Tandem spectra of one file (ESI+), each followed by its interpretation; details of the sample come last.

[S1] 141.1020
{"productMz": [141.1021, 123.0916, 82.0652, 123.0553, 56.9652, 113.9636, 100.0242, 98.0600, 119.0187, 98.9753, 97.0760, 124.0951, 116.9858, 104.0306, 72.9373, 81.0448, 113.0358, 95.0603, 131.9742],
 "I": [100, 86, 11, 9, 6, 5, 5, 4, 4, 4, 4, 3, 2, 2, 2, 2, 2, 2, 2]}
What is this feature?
C7H13N2O+; most likely C7H12N2O as [M+H]+. No structure assigned. Observed at 0.4 min.
Assigned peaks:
  82.0652: C5H8N+ loss of C2H5NO
  97.0760: C5H9N2+ loss of C2H4O
  98.0600: C5H8NO+ loss of C2H5N
  123.0916: C7H11N2+ loss of H2O
  141.1021: C7H13N2O+ precursor

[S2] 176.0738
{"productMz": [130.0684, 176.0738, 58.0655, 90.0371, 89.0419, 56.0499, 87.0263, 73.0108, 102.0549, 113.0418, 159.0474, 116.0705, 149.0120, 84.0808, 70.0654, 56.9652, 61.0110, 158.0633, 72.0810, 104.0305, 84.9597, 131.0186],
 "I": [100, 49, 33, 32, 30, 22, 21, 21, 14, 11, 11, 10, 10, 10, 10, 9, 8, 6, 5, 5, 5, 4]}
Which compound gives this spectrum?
C7H14NO2S+; most likely C7H13NO2S as [M+H]+. No structure assigned. Class: Carboxylic acids and derivatives. Observed at 0.4 min.
Assigned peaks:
  56.0499: C3H6N+
  58.0655: C3H8N+
  61.0110: C2H5S+
  70.0654: C4H8N+
  72.0810: C4H10N+
  73.0108: C3H5S+
  84.0808: C5H10N+ loss of C2H4O2S
  87.0263: C4H7S+ loss of C3H7NO2
  89.0419: C4H9S+ loss of C3H5NO2
  90.0371: C3H8NS+ loss of C4H6O2
  102.0549: C4H8NO2+ loss of C3H6S
  113.0418: C6H9S+ loss of CH5NO2
  116.0705: C5H10NO2+ loss of C2H4S
  130.0684: C6H12NS+ loss of CH2O2
  158.0633: C7H12NOS+ loss of H2O
  159.0474: C7H11O2S+ loss of NH3
  176.0738: C7H14NO2S+ precursor
Possible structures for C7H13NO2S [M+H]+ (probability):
  2,2-dimethyl-1,3-thiazinane-4-carboxylic acid, CC1(C)NC(C(=O)O)CCS1 46%
  2-ethyl-1,3-thiazinane-4-carboxylic acid, CCC1NC(C(=O)O)CCS1 11%
  other 43%

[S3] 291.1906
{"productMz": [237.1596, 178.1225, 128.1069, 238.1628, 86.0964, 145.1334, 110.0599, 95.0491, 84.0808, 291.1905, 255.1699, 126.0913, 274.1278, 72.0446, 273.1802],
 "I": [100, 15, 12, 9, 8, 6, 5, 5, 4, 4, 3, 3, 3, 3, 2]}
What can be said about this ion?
C13H27N2O5+; most likely C13H26N2O5 as [M+H]+. No structure assigned. Observed at 0.4 min.
Assigned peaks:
  86.0964: C5H12N+
  95.0491: C6H7O+
  110.0599: C6H8NO+
  128.1069: C7H14NO+
  145.1334: C7H17N2O+
  178.1225: C11H16NO+
  237.1596: C13H21N2O2+ loss of 3 H2O
  291.1905: C13H27N2O5+ precursor

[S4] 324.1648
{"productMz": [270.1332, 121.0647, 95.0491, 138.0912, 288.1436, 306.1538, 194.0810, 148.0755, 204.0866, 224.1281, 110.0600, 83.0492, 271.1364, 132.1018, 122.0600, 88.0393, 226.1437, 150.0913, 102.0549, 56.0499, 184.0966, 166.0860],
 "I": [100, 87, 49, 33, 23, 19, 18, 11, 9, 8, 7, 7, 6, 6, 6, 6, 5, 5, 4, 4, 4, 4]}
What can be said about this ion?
Composition C13H26NO8+; not identified further. Observed at 0.4 min.
Assigned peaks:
  56.0499: C3H6N+
  83.0492: C5H7O+
  88.0393: C3H6NO2+
  95.0491: C6H7O+
  102.0549: C4H8NO2+
  110.0600: C6H8NO+
  121.0647: C8H9O+
  122.0600: C7H8NO+
  132.1018: C6H14NO2+
  138.0912: C8H12NO+
  148.0755: C9H10NO+
  150.0913: C9H12NO+
  194.0810: C10H12NO3+
  204.0866: C8H14NO5+
  224.1281: C12H18NO3+
  226.1437: C12H20NO3+ loss of CH6O5
  270.1332: C13H20NO5+ loss of 3 H2O
  288.1436: C13H22NO6+ loss of 2 H2O
  306.1538: C13H24NO7+ loss of H2O

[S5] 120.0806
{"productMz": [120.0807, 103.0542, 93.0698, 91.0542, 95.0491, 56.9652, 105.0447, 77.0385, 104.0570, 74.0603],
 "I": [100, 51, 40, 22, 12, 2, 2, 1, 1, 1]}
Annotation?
Composition C8H10N+; not identified further. Observed at 0.4 min.
Assigned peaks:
  91.0542: C7H7+ loss of CH3N
  93.0698: C7H9+ loss of HCN
  103.0542: C8H7+ loss of NH3
  120.0807: C8H10N+ precursor

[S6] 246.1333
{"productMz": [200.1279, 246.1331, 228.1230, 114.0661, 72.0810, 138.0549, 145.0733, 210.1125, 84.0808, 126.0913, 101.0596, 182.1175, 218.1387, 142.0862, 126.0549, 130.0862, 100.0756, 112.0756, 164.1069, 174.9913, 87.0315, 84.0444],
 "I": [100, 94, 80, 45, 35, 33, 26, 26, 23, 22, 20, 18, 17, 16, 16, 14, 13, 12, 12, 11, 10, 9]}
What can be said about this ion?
Composition C11H20NO5+; not identified further. Class: Carboxylic acids and derivatives. Observed at 0.3 min.
Assigned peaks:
  72.0810: C4H10N+
  84.0444: C4H6NO+
  84.0808: C5H10N+
  100.0756: C5H10NO+
  101.0596: C5H9O2+
  112.0756: C6H10NO+
  126.0549: C6H8NO2+
  126.0913: C7H12NO+
  130.0862: C6H12NO2+
  142.0862: C7H12NO2+
  164.1069: C10H14NO+ loss of CH6O4
  182.1175: C10H16NO2+ loss of CH2O2 + H2O
  200.1279: C10H18NO3+ loss of CH2O2
  210.1125: C11H16NO3+ loss of 2 H2O
  218.1387: C10H20NO4+ loss of CO
  228.1230: C11H18NO4+ loss of H2O
  246.1331: C11H20NO5+ precursor

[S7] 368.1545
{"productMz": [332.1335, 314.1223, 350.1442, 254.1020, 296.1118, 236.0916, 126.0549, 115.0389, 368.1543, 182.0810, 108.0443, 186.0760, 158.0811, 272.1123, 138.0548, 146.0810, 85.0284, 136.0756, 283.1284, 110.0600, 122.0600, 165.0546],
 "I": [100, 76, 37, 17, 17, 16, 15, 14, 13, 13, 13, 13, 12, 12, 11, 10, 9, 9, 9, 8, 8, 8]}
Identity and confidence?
C14H26NO10+; most likely C14H25NO10 as [M+H]+. No structure assigned. Observed at 0.4 min.
Assigned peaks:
  85.0284: C4H5O2+
  108.0443: C6H6NO+
  110.0600: C6H8NO+
  115.0389: C5H7O3+
  122.0600: C7H8NO+
  126.0549: C6H8NO2+
  136.0756: C8H10NO+
  138.0548: C7H8NO2+
  146.0810: C6H12NO3+
  158.0811: C7H12NO3+
  165.0546: C9H9O3+
  182.0810: C9H12NO3+
  186.0760: C8H12NO4+
  236.0916: C12H14NO4+
  254.1020: C12H16NO5+
  272.1123: C12H18NO6+ loss of C2H8O4
  296.1118: C14H18NO6+ loss of H8O4
  314.1223: C14H20NO7+ loss of 3 H2O
  332.1335: C14H22NO8+ loss of 2 H2O
  350.1442: C14H24NO9+ loss of H2O
  368.1543: C14H26NO10+ precursor
Possible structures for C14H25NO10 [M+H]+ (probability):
  CC(=O)NC1C(O)C(O)C(CO)OC1(O)C1OC(C)C(O)C(O)C1O 7%
  CC(=O)NC1C(O)OC(C(O)C2OC(C)C(O)C(O)C2O)C(O)C1O 4%
  other 89%

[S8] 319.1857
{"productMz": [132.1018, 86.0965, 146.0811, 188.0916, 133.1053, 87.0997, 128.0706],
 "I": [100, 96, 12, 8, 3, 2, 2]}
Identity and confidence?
C14H27N2O6+; most likely C14H26N2O6 as [M+H]+. No structure assigned. Class: Carboxylic acids and derivatives. Observed at 0.4 min.
Assigned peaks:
  86.0965: C5H12N+
  132.1018: C6H14NO2+
  146.0811: C6H12NO3+
  188.0916: C8H14NO4+

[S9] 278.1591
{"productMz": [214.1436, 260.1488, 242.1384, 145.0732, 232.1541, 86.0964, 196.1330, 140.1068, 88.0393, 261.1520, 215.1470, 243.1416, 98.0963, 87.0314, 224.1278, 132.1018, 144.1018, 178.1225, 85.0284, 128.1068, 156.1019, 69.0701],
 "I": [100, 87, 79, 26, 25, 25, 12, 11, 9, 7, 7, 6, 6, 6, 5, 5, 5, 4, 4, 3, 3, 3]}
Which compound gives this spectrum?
Level 3: related to the [M+H]+ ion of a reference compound, CC(C)CC(NC(C=O)C(O)C(O)C(O)CO)C(=O)O, with -O (-15.9949 Da). That gives C12H23NO6 ([M+H]+). The formula is firmer than the structure. Observed at 0.4 min.
Assigned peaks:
  85.0284: C4H5O2+
  86.0964: C5H12N+
  128.1068: C7H14NO+
  132.1018: C6H14NO2+
  140.1068: C8H14NO+
  178.1225: C11H16NO+
  196.1330: C11H18NO2+ loss of CH6O4
  214.1436: C11H20NO3+ loss of CH2O2 + H2O
  224.1278: C12H18NO3+ loss of 3 H2O
  232.1541: C11H22NO4+ loss of CH2O2
  242.1384: C12H20NO4+ loss of 2 H2O
  260.1488: C12H22NO5+ loss of H2O

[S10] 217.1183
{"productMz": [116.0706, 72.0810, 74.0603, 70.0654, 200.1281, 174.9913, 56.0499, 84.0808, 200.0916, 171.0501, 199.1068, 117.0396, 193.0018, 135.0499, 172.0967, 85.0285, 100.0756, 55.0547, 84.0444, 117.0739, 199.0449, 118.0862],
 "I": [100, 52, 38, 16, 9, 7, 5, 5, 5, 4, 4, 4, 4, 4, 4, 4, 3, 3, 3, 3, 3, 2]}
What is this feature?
C9H17N2O4+; most likely C9H16N2O4 as [M+H]+. No structure assigned. Class: Carboxylic acids and derivatives. Observed at 0.4 min.
Assigned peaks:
  56.0499: C3H6N+
  70.0654: C4H8N+
  72.0810: C4H10N+
  74.0603: C3H8NO+
  84.0808: C5H10N+
  116.0706: C5H10NO2+
  199.1068: C9H15N2O3+ loss of H2O
  200.0916: C9H14NO4+ loss of NH3
Possible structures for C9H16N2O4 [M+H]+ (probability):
  H-thr-pro-oh, CC(O)C(N)C(=O)N1CCCC1C(=O)O 30%
  other 70%

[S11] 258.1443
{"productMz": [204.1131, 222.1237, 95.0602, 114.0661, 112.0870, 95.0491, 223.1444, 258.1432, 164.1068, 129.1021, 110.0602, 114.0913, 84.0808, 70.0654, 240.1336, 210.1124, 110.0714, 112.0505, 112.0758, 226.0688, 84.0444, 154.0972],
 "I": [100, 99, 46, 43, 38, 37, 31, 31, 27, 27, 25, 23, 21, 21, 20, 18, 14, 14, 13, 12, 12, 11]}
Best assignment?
C11H20N3O4+; most likely C11H19N3O4 as [M+H]+. No structure assigned. Observed at 0.4 min.
Assigned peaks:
  70.0654: C4H8N+
  84.0444: C4H6NO+
  84.0808: C5H10N+
  95.0491: C6H7O+
  95.0602: C5H7N2+
  110.0602: C6H8NO+
  110.0714: C5H8N3+
  112.0505: C4H6N3O+
  112.0758: C6H10NO+
  112.0870: C5H10N3+
  114.0661: C4H8N3O+
  114.0913: C6H12NO+
  129.1021: C6H13N2O+
  154.0972: C7H12N3O+
  164.1068: C10H14NO+ loss of CH6N2O3
  204.1131: C11H14N3O+ loss of 3 H2O
  222.1237: C11H16N3O2+ loss of 2 H2O
  240.1336: C11H18N3O3+ loss of H2O
  258.1432: C11H20N3O4+ precursor

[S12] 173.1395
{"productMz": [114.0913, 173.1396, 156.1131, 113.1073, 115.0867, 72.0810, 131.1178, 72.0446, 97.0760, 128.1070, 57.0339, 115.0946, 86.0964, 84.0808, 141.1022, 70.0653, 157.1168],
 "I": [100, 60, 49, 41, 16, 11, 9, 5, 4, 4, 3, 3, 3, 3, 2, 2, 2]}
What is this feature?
C7H16N4O, seen as [M+H]+. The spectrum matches Acetylagmatine, CC(=O)NCCCCN=C(N)N (MSI level 2). Observed at 0.4 min.
Assigned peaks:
  113.1073: C6H13N2+ loss of CH4N2O
  114.0913: C6H12NO+ (*CCCCNC(C)=O)
  115.0867: C5H11N2O+ loss of C2H6N2
  131.1178: C6H15N2O+ loss of CH2N2
  156.1131: C7H14N3O+ loss of NH3
  173.1396: C7H17N4O+ precursor

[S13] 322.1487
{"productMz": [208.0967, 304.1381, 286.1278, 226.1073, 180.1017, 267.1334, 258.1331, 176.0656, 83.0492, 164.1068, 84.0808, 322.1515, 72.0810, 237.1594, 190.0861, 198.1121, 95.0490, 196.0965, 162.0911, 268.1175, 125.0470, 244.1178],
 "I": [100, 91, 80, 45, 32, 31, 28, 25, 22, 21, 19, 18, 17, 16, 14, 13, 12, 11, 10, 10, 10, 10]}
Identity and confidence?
C13H24NO8+; most likely C13H23NO8 as [M+H]+. No structure assigned. Observed at 0.4 min.
Assigned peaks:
  72.0810: C4H10N+
  83.0492: C5H7O+
  84.0808: C5H10N+
  95.0490: C6H7O+
  162.0911: C10H12NO+
  164.1068: C10H14NO+
  180.1017: C10H14NO2+
  190.0861: C11H12NO2+
  196.0965: C10H14NO3+
  198.1121: C10H16NO3+
  208.0967: C11H14NO3+
  226.1073: C11H16NO4+ loss of C2H8O4
  244.1178: C11H18NO5+ loss of C2H6O3
  258.1331: C12H20NO5+ loss of CH2O2 + H2O
  268.1175: C13H18NO5+ loss of 3 H2O
  286.1278: C13H20NO6+ loss of 2 H2O
  304.1381: C13H22NO7+ loss of H2O
  322.1515: C13H24NO8+ precursor

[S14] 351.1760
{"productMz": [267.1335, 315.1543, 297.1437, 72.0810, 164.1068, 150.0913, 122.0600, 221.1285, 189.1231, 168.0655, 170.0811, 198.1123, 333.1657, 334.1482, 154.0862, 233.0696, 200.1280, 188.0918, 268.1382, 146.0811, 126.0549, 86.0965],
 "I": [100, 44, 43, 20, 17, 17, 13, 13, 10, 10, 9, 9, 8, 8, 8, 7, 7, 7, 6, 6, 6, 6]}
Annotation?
C14H27N2O8+; most likely C14H26N2O8 as [M+H]+. No structure assigned. Observed at 0.4 min.
Assigned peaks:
  72.0810: C4H10N+
  86.0965: C5H12N+
  122.0600: C7H8NO+
  126.0549: C6H8NO2+
  146.0811: C6H12NO3+
  150.0913: C9H12NO+
  154.0862: C8H12NO2+
  164.1068: C10H14NO+
  168.0655: C8H10NO3+
  170.0811: C8H12NO3+
  188.0918: C8H14NO4+
  189.1231: C8H17N2O3+
  198.1123: C10H16NO3+
  200.1280: C10H18NO3+
  221.1285: C12H17N2O2+
  267.1335: C13H19N2O4+ loss of CH8O4
  297.1437: C14H21N2O5+ loss of 3 H2O
  315.1543: C14H23N2O6+ loss of 2 H2O
  333.1657: C14H25N2O7+ loss of H2O

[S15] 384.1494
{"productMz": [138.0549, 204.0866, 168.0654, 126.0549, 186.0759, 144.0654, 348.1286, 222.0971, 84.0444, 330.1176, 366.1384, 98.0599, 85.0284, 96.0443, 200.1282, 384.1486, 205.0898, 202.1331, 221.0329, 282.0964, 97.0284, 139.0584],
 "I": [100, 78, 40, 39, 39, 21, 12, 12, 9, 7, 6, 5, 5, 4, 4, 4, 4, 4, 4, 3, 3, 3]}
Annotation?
Gal.beta.1-4GlcNAc, CC(=O)NC1C(O)OC(CO)C(OC2OC(CO)C(O)C(O)C2O)C1O or a close isomer (C14H25NO11, [M+H]+). Class: Organooxygen compounds. Observed at 0.3 min.
Assigned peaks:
  84.0444: C4H6NO+
  85.0284: C4H5O2+
  96.0443: C5H6NO+
  98.0599: C5H8NO+
  126.0549: C6H8NO2+
  138.0549: C7H8NO2+
  144.0654: C6H10NO3+
  168.0654: C8H10NO3+
  186.0759: C8H12NO4+
  200.1282: C10H18NO3+
  204.0866: C8H14NO5+
  222.0971: C8H16NO6+
  330.1176: C14H20NO8+ loss of 3 H2O
  348.1286: C14H22NO9+ loss of 2 H2O
  366.1384: C14H24NO10+ loss of H2O
  384.1486: C14H26NO11+ precursor
Possible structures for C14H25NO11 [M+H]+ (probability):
  Gal.beta.1-4GlcNAc, CC(=O)NC1C(O)OC(CO)C(OC2OC(CO)C(O)C(O)C2O)C1O 27%
  Glycan Lacto-N-biose, CC(=O)NC1C(O)OC(CO)C(O)C1OC1OC(CO)C(O)C(O)C1O 14%
  beta-Galp-(1->6)-GlcNAcp, CC(=O)NC1C(O)OC(COC2OC(CO)C(O)C(O)C2O)C(O)C1O 7%
  beta-GalpNAc-(1->2)-Galp, CC(=O)NC1C(OC2C(O)OC(CO)C(O)C2O)OC(CO)C(O)C1O 3%
  other 49%

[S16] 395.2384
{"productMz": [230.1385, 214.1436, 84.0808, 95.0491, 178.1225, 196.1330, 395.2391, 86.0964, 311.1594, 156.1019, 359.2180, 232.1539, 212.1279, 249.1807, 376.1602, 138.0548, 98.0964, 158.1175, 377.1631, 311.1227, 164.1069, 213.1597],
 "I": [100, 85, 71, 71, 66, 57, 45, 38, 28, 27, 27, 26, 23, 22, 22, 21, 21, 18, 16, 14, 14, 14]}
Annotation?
C17H35N2O8+; most likely C17H34N2O8 as [M+H]+. No structure assigned. Observed at 0.4 min.
Assigned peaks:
  84.0808: C5H10N+
  86.0964: C5H12N+
  95.0491: C6H7O+
  98.0964: C6H12N+
  138.0548: C7H8NO2+
  156.1019: C8H14NO2+
  158.1175: C8H16NO2+
  164.1069: C10H14NO+
  178.1225: C11H16NO+
  196.1330: C11H18NO2+
  212.1279: C11H18NO3+
  213.1597: C11H21N2O2+
  214.1436: C11H20NO3+
  230.1385: C11H20NO4+
  232.1539: C11H22NO4+
  249.1807: C11H25N2O4+
  311.1594: C15H23N2O5+ loss of C2H12O3
  359.2180: C17H31N2O6+ loss of 2 H2O
  395.2391: C17H35N2O8+ precursor

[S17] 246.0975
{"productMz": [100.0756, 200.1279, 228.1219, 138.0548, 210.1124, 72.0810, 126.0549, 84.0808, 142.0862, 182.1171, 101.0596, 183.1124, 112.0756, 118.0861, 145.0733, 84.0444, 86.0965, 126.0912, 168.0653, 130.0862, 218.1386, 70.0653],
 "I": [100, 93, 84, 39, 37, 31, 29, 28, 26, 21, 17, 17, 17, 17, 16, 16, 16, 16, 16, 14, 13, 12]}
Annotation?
Composition C10H16NO6+; not identified further. Observed at 0.4 min.
Assigned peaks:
  70.0653: C4H8N+
  72.0810: C4H10N+
  84.0444: C4H6NO+
  84.0808: C5H10N+
  86.0965: C5H12N+
  100.0756: C5H10NO+
  101.0596: C5H9O2+
  112.0756: C6H10NO+
  118.0861: C5H12NO2+
  126.0549: C6H8NO2+
  126.0912: C7H12NO+
  130.0862: C6H12NO2+
  138.0548: C7H8NO2+
  142.0862: C7H12NO2+
  168.0653: C8H10NO3+ loss of C2H6O3

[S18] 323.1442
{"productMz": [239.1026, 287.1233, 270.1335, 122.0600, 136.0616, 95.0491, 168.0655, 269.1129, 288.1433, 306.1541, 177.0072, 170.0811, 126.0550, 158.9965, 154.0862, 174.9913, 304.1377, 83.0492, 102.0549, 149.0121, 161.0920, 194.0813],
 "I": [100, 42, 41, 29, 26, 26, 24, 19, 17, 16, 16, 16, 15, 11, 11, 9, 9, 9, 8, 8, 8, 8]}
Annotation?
Composition C12H23N2O8+; not identified further. Observed at 0.4 min.
Assigned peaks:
  83.0492: C5H7O+
  95.0491: C6H7O+
  102.0549: C4H8NO2+
  122.0600: C7H8NO+
  126.0550: C6H8NO2+
  154.0862: C8H12NO2+
  161.0920: C6H13N2O3+
  168.0655: C8H10NO3+
  170.0811: C8H12NO3+
  194.0813: C10H12NO3+
  239.1026: C11H15N2O4+ loss of CH8O4
  269.1129: C12H17N2O5+ loss of 3 H2O
  287.1233: C12H19N2O6+ loss of 2 H2O

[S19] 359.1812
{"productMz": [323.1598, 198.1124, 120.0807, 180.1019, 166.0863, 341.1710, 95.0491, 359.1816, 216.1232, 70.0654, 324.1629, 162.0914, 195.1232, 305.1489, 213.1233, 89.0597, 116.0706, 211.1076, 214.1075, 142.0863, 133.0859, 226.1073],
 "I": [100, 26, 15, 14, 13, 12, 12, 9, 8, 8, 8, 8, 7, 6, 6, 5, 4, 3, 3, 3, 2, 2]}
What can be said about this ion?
C16H27N2O7+; most likely C16H26N2O7 as [M+H]+. No structure assigned. Observed at 0.4 min.
Assigned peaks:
  70.0654: C4H8N+
  89.0597: C4H9O2+
  95.0491: C6H7O+
  120.0807: C8H10N+
  162.0914: C10H12NO+
  166.0863: C9H12NO2+
  180.1019: C10H14NO2+
  195.1232: C8H19O5+
  198.1124: C10H16NO3+
  213.1233: C10H17N2O3+
  216.1232: C10H18NO4+
  305.1489: C16H21N2O4+ loss of 3 H2O
  323.1598: C16H23N2O5+ loss of 2 H2O
  341.1710: C16H25N2O6+ loss of H2O
  359.1816: C16H27N2O7+ precursor

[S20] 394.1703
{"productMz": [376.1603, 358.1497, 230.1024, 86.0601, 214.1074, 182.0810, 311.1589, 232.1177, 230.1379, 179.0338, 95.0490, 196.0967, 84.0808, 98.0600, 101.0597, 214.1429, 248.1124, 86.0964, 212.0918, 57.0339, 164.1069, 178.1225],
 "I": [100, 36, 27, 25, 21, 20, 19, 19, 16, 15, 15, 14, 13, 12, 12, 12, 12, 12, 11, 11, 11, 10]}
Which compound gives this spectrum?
Composition C16H28NO10+; not identified further. Observed at 0.4 min.
Assigned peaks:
  57.0339: C3H5O+
  84.0808: C5H10N+
  86.0601: C4H8NO+
  86.0964: C5H12N+
  95.0490: C6H7O+
  98.0600: C5H8NO+
  101.0597: C5H9O2+
  164.1069: C10H14NO+
  178.1225: C11H16NO+
  179.0338: C9H7O4+
  182.0810: C9H12NO3+
  196.0967: C10H14NO3+
  212.0918: C10H14NO4+
  214.1074: C10H16NO4+
  214.1429: C11H20NO3+
  230.1024: C10H16NO5+
  230.1379: C11H20NO4+
  232.1177: C10H18NO5+
  248.1124: C10H18NO6+
  358.1497: C16H24NO8+ loss of 2 H2O
  376.1603: C16H26NO9+ loss of H2O

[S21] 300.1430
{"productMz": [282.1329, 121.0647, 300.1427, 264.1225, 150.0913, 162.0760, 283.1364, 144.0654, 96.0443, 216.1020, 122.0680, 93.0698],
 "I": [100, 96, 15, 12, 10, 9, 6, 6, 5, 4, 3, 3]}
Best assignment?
C14H22NO6+; most likely C14H21NO6 as [M+H]+. No structure assigned. Observed at 0.4 min.
Assigned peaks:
  96.0443: C5H6NO+
  121.0647: C8H9O+
  144.0654: C6H10NO3+
  150.0913: C9H12NO+
  162.0760: C6H12NO4+
  216.1020: C13H14NO2+ loss of CH8O4
  264.1225: C14H18NO4+ loss of 2 H2O
  282.1329: C14H20NO5+ loss of H2O
  300.1427: C14H22NO6+ precursor
Possible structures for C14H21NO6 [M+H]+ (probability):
  Oc1ccc(CCNCC2(O)OCC(O)C(O)C2O)cc1 (in silico) 6%
  OCC1OC(O)(CNCCc2ccc(O)cc2)C(O)C1O (in silico) 5%
  other 89%

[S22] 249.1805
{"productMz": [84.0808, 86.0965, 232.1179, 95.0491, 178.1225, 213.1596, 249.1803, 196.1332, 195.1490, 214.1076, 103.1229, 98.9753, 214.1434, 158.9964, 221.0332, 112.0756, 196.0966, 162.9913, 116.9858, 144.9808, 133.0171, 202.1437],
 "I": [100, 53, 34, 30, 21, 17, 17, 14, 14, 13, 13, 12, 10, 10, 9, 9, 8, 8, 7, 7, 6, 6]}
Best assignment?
C11H25N2O4+; most likely C11H24N2O4 as [M+H]+. No structure assigned. Observed at 0.4 min.
Assigned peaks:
  84.0808: C5H10N+
  86.0965: C5H12N+
  95.0491: C6H7O+
  103.1229: C5H15N2+
  112.0756: C6H10NO+
  178.1225: C11H16NO+ loss of H9NO3
  195.1490: C11H19N2O+ loss of 3 H2O
  196.1332: C11H18NO2+ loss of 2 H2O + NH3
  202.1437: C10H20NO3+ loss of CH5NO
  213.1596: C11H21N2O2+ loss of 2 H2O
  214.1434: C11H20NO3+ loss of H2O + NH3
  249.1803: C11H25N2O4+ precursor

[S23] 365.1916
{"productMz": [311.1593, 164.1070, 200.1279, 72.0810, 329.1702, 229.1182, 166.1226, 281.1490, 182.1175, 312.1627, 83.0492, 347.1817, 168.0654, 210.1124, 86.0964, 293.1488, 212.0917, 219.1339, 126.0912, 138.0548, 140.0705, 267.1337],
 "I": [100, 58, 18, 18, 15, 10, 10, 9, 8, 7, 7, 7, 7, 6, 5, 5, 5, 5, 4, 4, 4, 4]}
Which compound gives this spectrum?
Ion formula probably C15H29N2O8+. Observed at 0.4 min.
Assigned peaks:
  72.0810: C4H10N+
  83.0492: C5H7O+
  86.0964: C5H12N+
  126.0912: C7H12NO+
  138.0548: C7H8NO2+
  140.0705: C7H10NO2+
  164.1070: C10H14NO+
  166.1226: C10H16NO+
  168.0654: C8H10NO3+
  182.1175: C10H16NO2+
  200.1279: C10H18NO3+
  219.1339: C9H19N2O4+
  229.1182: C10H17N2O4+
  267.1337: C13H19N2O4+ loss of C2H10O4
  281.1490: C14H21N2O4+ loss of CH8O4
  293.1488: C15H21N2O4+ loss of H8O4
  311.1593: C15H23N2O5+ loss of 3 H2O
  329.1702: C15H25N2O6+ loss of 2 H2O
  347.1817: C15H27N2O7+ loss of H2O

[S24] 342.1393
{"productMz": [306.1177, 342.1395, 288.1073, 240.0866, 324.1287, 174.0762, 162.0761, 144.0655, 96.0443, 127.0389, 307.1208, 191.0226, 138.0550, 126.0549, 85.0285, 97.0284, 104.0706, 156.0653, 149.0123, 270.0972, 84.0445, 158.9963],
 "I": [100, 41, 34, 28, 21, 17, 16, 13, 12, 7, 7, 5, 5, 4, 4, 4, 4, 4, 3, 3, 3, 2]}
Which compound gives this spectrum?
C12H24NO10+; most likely C12H23NO10 as [M+H]+. No structure assigned. Observed at 0.3 min.
Assigned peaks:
  85.0285: C4H5O2+
  96.0443: C5H6NO+
  97.0284: C5H5O2+
  126.0549: C6H8NO2+
  127.0389: C6H7O3+
  138.0550: C7H8NO2+
  144.0655: C6H10NO3+
  162.0761: C6H12NO4+
  174.0762: C7H12NO4+
  240.0866: C11H14NO5+
  288.1073: C12H18NO7+ loss of 3 H2O
  306.1177: C12H20NO8+ loss of 2 H2O
  324.1287: C12H22NO9+ loss of H2O
  342.1395: C12H24NO10+ precursor
Possible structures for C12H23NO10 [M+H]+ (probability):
  O=CC(O)C(O)C(O)C(O)CNC(C=O)C(O)C(O)C(O)CO (in silico) 7%
  O=C(CNC1C(O)OC(CO)C(O)C1O)C(O)C(O)C(O)CO 6%
  NC(C=O)C(O)C(OC1OC(CO)C(O)C(O)C1O)C(O)CO 4%
  NC1C(OC(C(O)C=O)C(O)C(O)CO)OC(CO)C(O)C1O 4%
  other 79%

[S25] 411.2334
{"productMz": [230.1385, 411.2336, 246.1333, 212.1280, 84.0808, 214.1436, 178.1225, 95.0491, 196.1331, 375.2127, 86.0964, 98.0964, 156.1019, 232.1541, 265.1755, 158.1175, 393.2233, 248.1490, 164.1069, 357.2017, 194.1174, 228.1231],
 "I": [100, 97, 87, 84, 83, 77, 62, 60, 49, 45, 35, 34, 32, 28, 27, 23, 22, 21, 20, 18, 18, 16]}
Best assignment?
C17H35N2O9+; most likely C17H34N2O9 as [M+H]+. No structure assigned. Observed at 0.3 min.
Assigned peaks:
  84.0808: C5H10N+
  86.0964: C5H12N+
  95.0491: C6H7O+
  98.0964: C6H12N+
  156.1019: C8H14NO2+
  158.1175: C8H16NO2+
  164.1069: C10H14NO+
  178.1225: C11H16NO+
  194.1174: C11H16NO2+
  196.1331: C11H18NO2+
  212.1280: C11H18NO3+
  214.1436: C11H20NO3+
  230.1385: C11H20NO4+
  232.1541: C11H22NO4+
  246.1333: C11H20NO5+
  248.1490: C11H22NO5+
  265.1755: C11H25N2O5+
  357.2017: C17H29N2O6+ loss of 3 H2O
  375.2127: C17H31N2O7+ loss of 2 H2O
  393.2233: C17H33N2O8+ loss of H2O
  411.2336: C17H35N2O9+ precursor

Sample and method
Organism or sample type: Homo sapiens
Acquired on: Q Exactive
Study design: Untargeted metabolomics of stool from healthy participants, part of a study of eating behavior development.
Extract: ethanol-water (9:1)
Clinical group: healthy
Method: C18 RP-UHPLC, Q Exactive, positive mode
Material: stool
Title: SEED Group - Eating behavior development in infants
Tags: Metabolomics
